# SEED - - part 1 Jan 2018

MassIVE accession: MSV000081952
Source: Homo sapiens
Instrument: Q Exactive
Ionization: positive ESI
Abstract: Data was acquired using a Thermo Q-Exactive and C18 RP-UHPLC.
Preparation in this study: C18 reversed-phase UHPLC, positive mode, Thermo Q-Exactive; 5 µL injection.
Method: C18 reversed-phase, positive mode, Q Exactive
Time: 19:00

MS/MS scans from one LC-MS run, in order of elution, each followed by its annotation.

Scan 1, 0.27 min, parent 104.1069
104.1069:1000 C5H14NO+ precursor,
86.0964:179 C5H12N+ (loss of H2O),
60.0812:173 C3H10N+ (loss of C2H4O),
87.0997:21,
69.0701:17 C5H9+ (loss of H2O + NH3),
58.0655:14 C3H8N+ (loss of C2H6O)
ID: Ion formula C5H14NO+; adduct and structure open. Confidence 1.00.

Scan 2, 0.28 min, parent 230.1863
128.0704:1000 C6H10NO2+,
118.0861:476 C5H12NO2+,
86.0964:384 C5H12N+,
114.0773:325,
84.0808:277 C5H10N+,
102.0549:207 C4H8NO2+,
100.0756:204 C5H10NO+,
230.1861:171 C11H24N3O2+ precursor,
212.1756:167 C11H22N3O+ (loss of H2O),
178.1225:117,
110.0600:108 C6H8NO+,
195.1490:96 C11H19N2O+ (loss of H2O + NH3),
113.1072:81 C6H13N2+,
169.1334:79 C9H17N2O+ (loss of C2H7NO),
213.1595:73 C11H21N2O2+ (loss of NH3),
170.1651:64 C9H20N3+ (loss of C2H4O2),
112.1120:54 C7H14N+,
152.1069:43 C9H14NO+ (loss of C2H10N2O)
ID: Ion formula C11H24N3O2+; adduct and structure open. Confidence 0.94.

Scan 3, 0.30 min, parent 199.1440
199.1437:1000 C10H19N2O2+ precursor,
182.1171:723 C10H16NO2+ (loss of NH3),
70.0654:622 C4H8N+,
181.0968:578,
84.0808:507 C5H10N+,
86.0965:341 C5H12N+,
139.0864:259 C7H11N2O+ (loss of C3H8O),
154.1223:221 C9H16NO+ (loss of CH3NO),
95.0603:211 C5H7N2+,
164.1068:210 C10H14NO+ (loss of H2O + NH3),
136.1120:205 C9H14N+ (loss of CH5NO2),
128.0706:204 C6H10NO2+ (loss of C4H9N),
100.0757:194 C5H10NO+ (loss of C5H9NO),
163.0861:176,
72.0809:163 C4H10N+,
83.0493:162 C5H7O+,
126.0774:158,
182.0797:155
ID: Ion formula C10H19N2O2+; adduct and structure open. Confidence 0.98.

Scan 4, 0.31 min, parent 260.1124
242.1021:1000 C11H16NO5+ (loss of H2O),
224.0917:480 C11H14NO4+ (loss of 2 H2O),
152.0706:356 C8H10NO2+,
138.0548:166 C7H8NO2+,
260.1096:161,
241.1177:159,
182.0812:136 C9H12NO3+ (loss of C2H6O3),
81.0336:92 C5H5O+,
206.0814:80 C11H12NO3+ (loss of 3 H2O),
84.0809:68 C5H10N+,
118.0859:64 C5H12NO2+,
178.0864:64 C10H12NO2+ (loss of CH6O4),
84.0445:59 C4H6NO+,
243.1048:58,
254.9512:57,
196.0967:57 C10H14NO3+ (loss of CH2O2 + H2O),
236.9401:53,
212.0918:51 C10H14NO4+ (loss of CH4O2)
ID: Likely formula C11H17NO6 ([M+H]+, ion C11H18NO6+). Confidence 0.87.

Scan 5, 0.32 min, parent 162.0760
98.0600:1000 C5H8NO+ (loss of CH2O2 + H2O),
74.0602:917 C3H8NO+ (loss of C3H4O3),
144.0655:910 C6H10NO3+ (loss of H2O),
120.0654:907 C4H10NO3+ (loss of C2H2O),
85.0284:799 C4H5O2+ (loss of C2H7NO2),
102.0549:549 C4H8NO2+ (loss of C2H4O2),
116.0705:532 C5H10NO2+ (loss of CH2O2),
103.0389:366 C4H7O3+ (loss of C2H5NO),
69.0338:364 C4H5O+ (loss of C2H7NO3),
56.0499:358 C3H6N+,
90.0550:264 C3H8NO2+ (loss of C3H4O2),
162.0762:243 C6H12NO4+ precursor,
127.0390:226 C6H7O3+ (loss of H2O + NH3),
84.9597:225,
84.0445:218 C4H6NO+ (loss of C2H6O3),
126.0550:210 C6H8NO2+ (loss of 2 H2O),
81.0336:192 C5H5O+ (loss of CH7NO3),
99.0440:170 C5H7O2+ (loss of CH5NO2)
ID: Likely formula C6H11NO4 ([M+H]+, ion C6H12NO4+). Confidence 0.96.
Possible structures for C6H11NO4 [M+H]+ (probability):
- N-acetyl-threonine, CC(=O)NC(C(=O)O)C(C)O, p=0.20
- 2-acetamido-4-hydroxybutanoic acid, CC(=O)NC(CCO)C(=O)O, p=0.04
- other, p=0.76

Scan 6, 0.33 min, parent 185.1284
185.1280:1000 C9H17N2O2+ precursor,
168.1018:408 C9H14NO2+ (loss of NH3),
108.0807:175 C7H10N+ (loss of C2H7NO2),
167.1177:131 C9H15N2O+ (loss of H2O),
84.0808:126 C5H10N+,
70.0654:123 C4H8N+,
150.0912:110 C9H12NO+ (loss of H2O + NH3),
122.0963:94 C8H12N+ (loss of CH5NO2),
142.0861:61 C7H12NO2+ (loss of C2H5N),
167.0813:60,
139.0862:56 C7H11N2O+ (loss of C2H6O),
109.0760:52 C6H9N2+ (loss of C3H8O2),
98.0599:51 C5H8NO+ (loss of C4H9NO),
86.0965:47 C5H12N+ (loss of C4H5NO2),
149.0705:43,
58.0656:40 C3H8N+,
82.0651:40 C5H8N+,
87.0916:38 C4H11N2+ (loss of C5H6O2)
ID: Ion formula C9H17N2O2+; adduct and structure open. Confidence 0.97.

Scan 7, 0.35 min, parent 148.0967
83.0492:1000 C5H7O+ (loss of CH7NO2),
102.0549:890 C4H8NO2+ (loss of C2H6O),
102.0913:864 C5H12NO+ (loss of CH2O2),
58.0656:687 C3H8N+ (loss of C3H6O3),
101.0168:553,
84.0445:543 C4H6NO+ (loss of C2H8O2),
84.0808:520 C5H10N+ (loss of CH2O2 + H2O),
73.0286:443 C3H5O2+ (loss of C3H9NO),
74.0602:390 C3H8NO+ (loss of C3H6O2),
71.0494:384 C4H7O+ (loss of C2H7NO2),
56.0499:361 C3H6N+ (loss of C3H8O3),
106.0498:337 C3H8NO3+ (loss of C3H6),
129.0547:335,
55.0183:281 C3H3O+ (loss of C3H11NO2),
60.0448:275 C2H6NO+ (loss of C4H8O2),
130.0861:257 C6H12NO2+ (loss of H2O),
130.0498:240,
74.0238:210 C2H4NO2+ (loss of C4H10O)
ID: Ion formula C6H14NO3+; adduct and structure open. Likely class: Carboxylic acids and derivatives. Confidence 1.00.

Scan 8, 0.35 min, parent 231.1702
84.0808:1000 C5H10N+,
86.0965:748 C5H12N+,
100.0756:480 C5H10NO+,
178.1226:416 C11H16NO+ (loss of 2 H2O + NH3),
213.1597:354 C11H21N2O2+ (loss of H2O),
112.1120:338 C7H14N+,
195.1490:337 C11H19N2O+ (loss of 2 H2O),
103.1229:160 C5H15N2+,
138.0913:120 C8H12NO+ (loss of C3H11NO2),
96.0807:111 C6H10N+,
85.0284:98 C4H5O2+,
85.0648:92 C5H9O+,
114.0912:88 C6H12NO+,
129.1386:87 C7H17N2+,
129.0545:80 C6H9O3+,
214.1436:78 C11H20NO3+ (loss of NH3),
128.0704:75 C6H10NO2+,
231.1696:72 C11H23N2O3+ precursor
ID: Likely formula C11H22N2O3 ([M+H]+, ion C11H23N2O3+). Confidence 0.95.

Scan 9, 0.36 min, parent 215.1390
157.1336:1000 C8H17N2O+ (loss of C2H2O2),
215.1394:585 C10H19N2O3+ precursor,
98.0964:508 C6H12N+,
84.0809:383 C5H10N+,
86.0965:203 C5H12N+,
114.0913:172 C6H12NO+,
128.1069:172 C7H14NO+ (loss of C3H5NO2),
70.0654:142 C4H8N+,
198.1124:142 C10H16NO3+ (loss of NH3),
197.1277:129 C10H17N2O2+ (loss of H2O),
85.0648:116 C5H9O+,
118.0684:105,
197.1646:100,
72.0810:93 C4H10N+,
183.1127:73 C9H15N2O2+ (loss of CH4O),
126.0914:62 C7H12NO+ (loss of C3H7NO2),
97.0646:61 C6H9O+,
180.1015:60 C10H14NO2+ (loss of H2O + NH3)
ID: Likely formula C10H18N2O3 ([M+H]+, ion C10H19N2O3+). Confidence 0.84.

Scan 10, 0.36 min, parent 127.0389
127.0389:1000 C6H7O3+ precursor,
81.0336:169 C5H5O+ (loss of CH2O2),
110.0236:64,
83.0128:48 C4H3O2+ (loss of C2H4O),
71.0493:25 C4H7O+ (loss of C2O2),
109.0283:24 C6H5O2+ (loss of H2O),
84.9597:21,
84.0444:20,
55.0183:18 C3H3O+ (loss of C3H4O2),
109.0396:17,
85.0284:16 C4H5O2+ (loss of C2H2O),
99.0440:14 C5H7O2+ (loss of CO),
57.0339:12 C3H5O+ (loss of C3H2O2),
53.0391:9 C4H5+ (loss of C2H2O3),
108.0443:9,
71.0130:8 C3H3O2+ (loss of C3H4O),
110.0599:8,
97.0283:7 C5H5O2+ (loss of CH2O)
ID: Ion formula C6H7O3+; adduct and structure open. Likely class: Pyrans. Confidence 1.00.

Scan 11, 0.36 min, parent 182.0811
136.0756:1000 C8H10NO+ (loss of CH2O2),
123.0439:390 C7H7O2+ (loss of C2H5NO),
165.0545:379 C9H9O3+ (loss of NH3),
113.9636:292,
182.0806:258 C9H12NO3+ precursor,
119.0491:228 C8H7O+ (loss of CH5NO2),
147.0439:191 C9H7O2+ (loss of H2O + NH3),
131.9741:163,
164.0705:125 C9H10NO2+ (loss of H2O),
163.0863:92,
91.0541:84 C7H7+ (loss of C2H5NO3),
159.0130:76,
159.9691:67,
164.1066:63,
135.0914:52,
137.0791:49,
141.9585:45,
103.0388:45 C4H7O3+ (loss of C5H5N)
ID: Ion formula C9H12NO3+; adduct and structure open. Confidence 1.00.

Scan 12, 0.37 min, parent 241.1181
241.1182:1000 C11H17N2O4+ precursor,
195.1127:168 C10H15N2O2+ (loss of CH2O2),
223.1076:142 C11H15N2O3+ (loss of H2O),
165.1022:138 C9H13N2O+ (loss of C2H4O3),
84.0809:72 C5H10N+,
224.0918:56 C11H14NO4+ (loss of NH3),
205.0973:51 C11H13N2O2+ (loss of 2 H2O),
86.0965:48 C5H12N+,
177.1025:43 C10H13N2O+ (loss of CH2O2 + H2O),
179.1174:35 C10H15N2O+ (loss of CH2O3),
196.0966:34 C10H14NO3+ (loss of CH3NO),
205.1338:29,
223.1414:29,
206.0809:28 C11H12NO3+ (loss of H2O + NH3),
177.0540:27 C10H9O3+ (loss of CH8N2O),
135.0912:27 C8H11N2+,
126.0775:26,
70.0653:26 C4H8N+
ID: Ion formula C11H17N2O4+; adduct and structure open. Confidence 0.95.

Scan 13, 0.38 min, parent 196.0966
196.0966:1000 C10H14NO3+ precursor,
96.0443:831 C5H6NO+,
101.0597:521 C5H9O2+ (loss of C5H5NO),
172.9524:481,
178.0859:298 C10H12NO2+ (loss of H2O),
177.1020:235,
190.9637:208,
55.0547:178 C4H7+,
83.0492:132 C5H7O+,
86.0965:122,
84.0809:112 C5H10N+,
179.1172:104,
154.9416:96,
161.0708:95,
150.0916:88 C9H12NO+ (loss of CH2O2),
179.0828:88,
135.0913:79,
136.0755:76 C8H10NO+ (loss of C2H4O2)
ID: Ion formula C10H14NO3+; adduct and structure open. Confidence 0.99.

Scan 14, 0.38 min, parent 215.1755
157.1336:1000 C8H17N2O+ (loss of C3H6O),
215.1752:559 C11H23N2O2+ precursor,
98.0964:471 C6H12N+,
84.0808:287 C5H10N+,
116.0706:188 C5H10NO2+ (loss of C6H13N),
86.0964:170 C5H12N+,
70.0654:136 C4H8N+,
128.1070:128 C7H14NO+ (loss of C4H9NO),
72.0810:86 C4H10N+,
168.1015:84,
197.1647:81 C11H21N2O+ (loss of H2O),
197.1283:77,
198.1126:73,
173.0919:73,
152.0706:63,
114.0914:55 C6H12NO+,
196.0965:54,
156.1383:51 C9H18NO+ (loss of C2H5NO)
ID: Likely formula C11H22N2O2 ([M+H]+, ion C11H23N2O2+). Confidence 0.93.

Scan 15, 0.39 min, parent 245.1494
245.1493:1000 C11H21N2O4+ precursor,
128.0705:362 C6H10NO2+,
228.1229:305 C11H18NO4+ (loss of NH3),
227.1752:222,
101.0597:159 C5H9O2+,
187.1440:126 C9H19N2O2+ (loss of C2H2O2),
84.0808:119 C5H10N+,
227.1399:118 C11H19N2O3+ (loss of H2O),
137.0597:112 C8H9O2+,
113.0596:93 C6H9O2+,
86.0965:87 C5H12N+,
110.0599:87 C6H8NO+,
83.0493:75 C5H7O+,
84.0444:74 C4H6NO+,
130.0861:73 C6H12NO2+,
128.1069:70 C7H14NO+,
168.1020:65 C9H14NO2+ (loss of C2H7NO2),
210.1122:61 C11H16NO3+ (loss of H2O + NH3)
ID: Ion formula C11H21N2O4+; adduct and structure open. Confidence 0.99.

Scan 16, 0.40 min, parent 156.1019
156.1020:1000 C8H14NO2+ precursor,
138.0913:467 C8H12NO+ (loss of H2O),
93.0699:323 C7H9+ (loss of CH5NO2),
137.1073:185,
113.9637:168,
121.0647:153 C8H9O+ (loss of H2O + NH3),
110.0601:117 C6H8NO+ (loss of C2H6O),
72.9374:108,
58.0656:108 C3H8N+ (loss of C5H6O2),
55.0183:108 C3H3O+,
110.0965:86 C7H12N+ (loss of CH2O2),
83.0492:83 C5H7O+ (loss of C3H7NO),
131.9741:82,
67.0546:77 C5H7+ (loss of C3H7NO2),
111.0439:75 C6H7O2+ (loss of C2H7N),
70.0654:74 C4H8N+ (loss of C4H6O2),
137.0710:74,
97.0285:73 C5H5O2+ (loss of C3H9N)
ID: Ion formula C8H14NO2+; adduct and structure open. Confidence 1.00.

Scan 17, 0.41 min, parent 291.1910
259.1652:1000 C12H23N2O4+ (loss of CH4O),
86.0965:514 C5H12N+,
181.1332:451 C10H17N2O+,
84.0808:401 C5H10N+,
273.1809:395 C13H25N2O4+ (loss of H2O),
145.1334:363 C7H17N2O+,
223.1454:297 C12H19N2O2+ (loss of CH8O3),
70.0654:255 C4H8N+,
164.1069:242 C10H14NO+,
199.1441:239 C10H19N2O2+ (loss of C3H8O3),
128.1075:234 C7H14NO+,
241.1551:233 C12H21N2O3+ (loss of CH6O2),
182.1178:211 C10H16NO2+,
83.0493:184 C5H7O+,
117.0545:164 C5H9O3+,
115.0391:161 C5H7O3+,
129.0546:160 C6H9O3+,
237.1594:156 C13H21N2O2+ (loss of 3 H2O)
ID: Likely formula C13H26N2O5 ([M+H]+, ion C13H27N2O5+). Confidence 0.95.

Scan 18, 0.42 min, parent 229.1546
229.1546:1000 C11H21N2O3+ precursor,
84.0809:624 C5H10N+,
189.0072:365,
210.1682:349,
86.0965:294 C5H12N+,
212.1277:217 C11H18NO3+ (loss of NH3),
207.0180:203,
85.0649:172 C5H9O+,
171.1490:171 C9H19N2O+ (loss of C2H2O2),
70.0654:140 C4H8N+,
211.1096:127,
211.1443:123 C11H19N2O2+ (loss of H2O),
165.0549:121,
113.9636:118,
85.0285:116 C4H5O2+,
210.1119:112,
142.0861:109 C7H12NO2+ (loss of C4H9NO),
193.0500:108
ID: Ion formula C11H21N2O3+; adduct and structure open. Confidence 0.99.

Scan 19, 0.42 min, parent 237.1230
237.1231:1000 C12H17N2O3+ precursor,
219.1133:187 C12H15N2O2+ (loss of H2O),
114.0774:138,
193.1338:95 C11H17N2O+ (loss of CO2),
172.9543:74,
86.0964:70 C5H12N+,
136.0996:68 C8H12N2+•,
84.0808:59 C5H10N+,
191.1176:56 C11H15N2O+ (loss of CH2O2),
146.0596:53 C9H8NO+ (loss of C3H9NO2),
70.0653:50 C4H8N+,
126.0771:46,
214.9627:44,
85.0284:40 C4H5O2+,
220.0961:39 C12H14NO3+ (loss of NH3),
232.9735:38,
173.0117:37,
101.0600:33 C5H9O2+
ID: Ion formula C12H17N2O3+; adduct and structure open. Confidence 0.97.

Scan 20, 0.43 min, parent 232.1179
86.0965:1000 C5H12N+,
201.1596:942,
101.0597:906 C5H9O2+,
84.0809:742 C5H10N+,
215.1758:526,
100.0753:517 C5H10NO+,
232.1171:484 C10H18NO5+ precursor,
85.0647:472 C5H9O+,
214.1422:470,
173.0123:372,
157.9661:366,
214.1071:348 C10H16NO4+ (loss of H2O),
130.0863:341 C6H12NO2+,
128.0706:330 C6H10NO2+,
132.0655:312 C5H10NO3+,
191.0233:312,
83.0493:311 C5H7O+,
186.1124:304 C9H16NO3+ (loss of CH2O2)
ID: Ion formula C10H18NO5+; adduct and structure open. Confidence 0.98.

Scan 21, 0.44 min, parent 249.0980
205.1084:1000 C10H13N4O+ (loss of CO2),
188.1056:418 C10H12N4+•,
249.0988:280 C11H13N4O3+ precursor,
206.1121:62,
187.0984:27,
126.0777:26,
84.0797:26,
70.0644:24,
115.0379:21,
135.0908:21
ID: C11H13N4O3+ fits the precursor and fragments; [M+H]+ of C11H12N4O3. Structure not assigned.

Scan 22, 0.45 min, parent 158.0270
115.0212:1000 C5H7OS+ (loss of HNCO),
158.0271:567 C6H8NO2S+ precursor,
125.0025:397,
141.0004:296 C6H5O2S+ (loss of NH3),
128.9506:265,
55.9348:241,
73.0109:225 C3H5S+ (loss of C3H3NO2),
146.9612:209,
97.0074:175,
87.0263:168 C4H7S+ (loss of C2HNO2),
106.9919:146,
135.9454:134,
153.9558:106,
86.0965:87,
125.9610:86,
116.0164:71 C4H6NOS+ (loss of C2H2O),
113.0056:67 C5H5OS+ (loss of CH3NO),
90.9476:60
ID: Ion formula C6H8NO2S+; adduct and structure open. Confidence 0.93.

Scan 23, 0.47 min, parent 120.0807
120.0807:1000 C8H10N+ precursor,
103.0542:240 C8H7+ (loss of NH3),
93.0698:81 C7H9+ (loss of HCN),
108.0387:36,
56.9652:29,
59.0496:27,
91.0542:24 C7H7+ (loss of CH3N),
117.0440:17,
95.0491:14,
104.0574:13,
97.0328:10,
97.0076:10,
55.0547:9,
109.0045:9,
106.0378:8,
82.0651:7,
100.0754:6
ID: Ion formula C8H10N+; adduct and structure open. Confidence 1.00.

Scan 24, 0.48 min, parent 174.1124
114.0913:1000 C6H12NO+ (loss of C2H4O2),
86.0965:672 C5H12N+ (loss of C3H4O3),
131.1177:472,
174.1136:395 C8H16NO3+ precursor,
99.0440:363 C5H7O2+ (loss of C3H9NO),
151.9372:293,
156.1021:293 C8H14NO2+ (loss of H2O),
117.0546:292 C5H9O3+ (loss of C3H7N),
72.0810:286 C4H10N+,
101.0598:245 C5H9O2+ (loss of C3H7NO),
150.0143:239,
156.1384:228,
85.0285:217 C4H5O2+ (loss of C4H11NO),
98.0599:217 C5H8NO+ (loss of C3H8O2),
122.0190:168,
100.0756:167 C5H10NO+ (loss of C3H6O2),
71.0493:164 C4H7O+,
111.0439:152 C6H7O2+ (loss of C2H9NO)
ID: Ion formula C8H16NO3+; adduct and structure open. Confidence 0.92.

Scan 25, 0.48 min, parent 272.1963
272.1964:1000 C13H26N3O3+ precursor,
237.1597:540 C13H21N2O2+ (loss of H2O + NH3),
128.0705:496 C6H10NO2+,
102.0549:449 C4H8NO2+,
211.1441:372 C11H19N2O2+ (loss of C2H7NO),
128.1069:345 C7H14NO+,
254.1860:334 C13H24N3O2+ (loss of H2O),
171.1491:265 C9H19N2O+,
86.0965:182 C5H12N+,
110.0600:159 C6H8NO+,
84.0808:158 C5H10N+,
229.1547:116 C11H21N2O3+ (loss of C2H5N),
178.1228:114 C11H16NO+ (loss of C2H10N2O2),
212.1756:114 C11H22N3O+ (loss of C2H4O2),
145.1335:95 C7H17N2O+,
255.1685:84,
126.0914:81 C7H12NO+,
195.1491:67 C11H19N2O+ (loss of C2H7NO2)
ID: Likely formula C13H25N3O3 ([M+H]+, ion C13H26N3O3+). Confidence 0.81.

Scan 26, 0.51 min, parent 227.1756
116.0705:1000 C5H10NO2+,
84.0444:682 C4H6NO+,
227.1742:658 C12H23N2O2+ precursor,
210.1483:450 C12H20NO2+ (loss of NH3),
70.0654:422 C4H8N+,
84.0809:372 C5H10N+,
209.1649:244 C12H21N2O+ (loss of H2O),
98.0963:216 C6H12N+,
182.1537:192 C11H20NO+ (loss of CH3NO),
181.0976:186,
86.0965:174 C5H12N+,
113.9635:169,
126.0550:124 C6H8NO2+,
128.0703:115 C6H10NO2+ (loss of C6H13N),
87.0441:113 C4H7O2+,
109.0283:103 C6H5O2+,
191.1175:103,
210.1127:101
ID: Best ion formula, uncertain: C12H23N2O2+. Confidence 0.78.

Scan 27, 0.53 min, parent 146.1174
86.0965:1000 C5H12N+ (loss of C2H4O2),
100.1120:815 C6H14N+ (loss of CH2O2),
128.1069:525 C7H14NO+ (loss of H2O),
69.0702:337,
104.1069:323 C5H14NO+ (loss of C2H2O),
72.0446:263,
60.0448:137,
146.1176:115 C7H16NO2+ precursor,
87.0804:99,
122.0192:93,
83.0856:63,
89.0597:55,
87.0997:55,
83.0492:52,
128.0165:49,
129.1104:49,
55.0547:43,
124.0150:35
ID: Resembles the [M+H]+ spectrum of N-acetyl-l-leucine (CC(=O)NC(CC(C)C)C(=O)O, m/z 174.1125); the precursor differs by -CO. Ion C7H16NO2+, neutral C7H15NO2. The scaffold is a hypothesis.

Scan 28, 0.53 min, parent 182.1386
89.0597:1000 C4H9O2+ (loss of C3H11NO2),
113.9636:733,
131.9742:444,
59.0495:343 C3H7O+,
103.0753:229 C5H11O2+ (loss of C2H9NO2),
159.9691:189,
107.0702:160 C4H11O3+ (loss of C3H9NO),
141.9586:123,
165.1127:117 C7H17O4+ (loss of NH3),
72.9373:91,
147.1013:72 C7H15O3+ (loss of H2O + NH3),
153.1021:58,
125.0232:55,
90.9476:52,
164.0702:36,
136.0754:24,
87.0440:22,
84.0807:21
ID: Likely formula C7H16O4 ([M+NH4]+, ion C7H20NO4+). Confidence 0.99.
Possible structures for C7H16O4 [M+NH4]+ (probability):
- Triethylene glycol monomethyl ether, COCCOCCOCCO, p=0.28
- 1-[2-(2-hydroxyethoxy)ethoxy]propan-2-ol, CC(O)COCCOCCO, p=0.13
- 3-[2-(2-hydroxyethoxy)ethoxy]propan-1-ol, OCCCOCCOCCO, p=0.07
- 2-[2-(2-hydroxyethoxy)ethoxy]propan-1-ol, CC(CO)OCCOCCO (in silico), p=0.03
- other, p=0.49

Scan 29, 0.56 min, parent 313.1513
70.0654:1000 C4H8N+,
127.0868:615 C6H11N2O+,
213.1231:460 C10H17N2O3+,
155.0814:435 C7H11N2O2+,
84.0809:196 C5H10N+,
270.1445:190 C12H20N3O4+ (loss of HNCO),
116.0706:140 C5H10NO2+,
153.0657:125 C7H9N2O2+,
205.0500:66 C11H9O4+,
173.0920:59 C7H13N2O3+,
207.0289:50,
86.0963:47 C5H12N+,
85.0283:40 C4H5O2+,
248.8989:38,
258.1048:38,
132.0796:37,
157.1334:37,
295.1651:35
ID: Likely formula C13H20N4O5 ([M+H]+, ion C13H21N4O5+). Likely class: Polypeptides. Confidence 0.99.
Possible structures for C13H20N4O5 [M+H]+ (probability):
- NC(=O)NCC(=O)N1CCCC1C(=O)N1CCCC1C(=O)O (in silico), p=0.19
- other, p=0.81
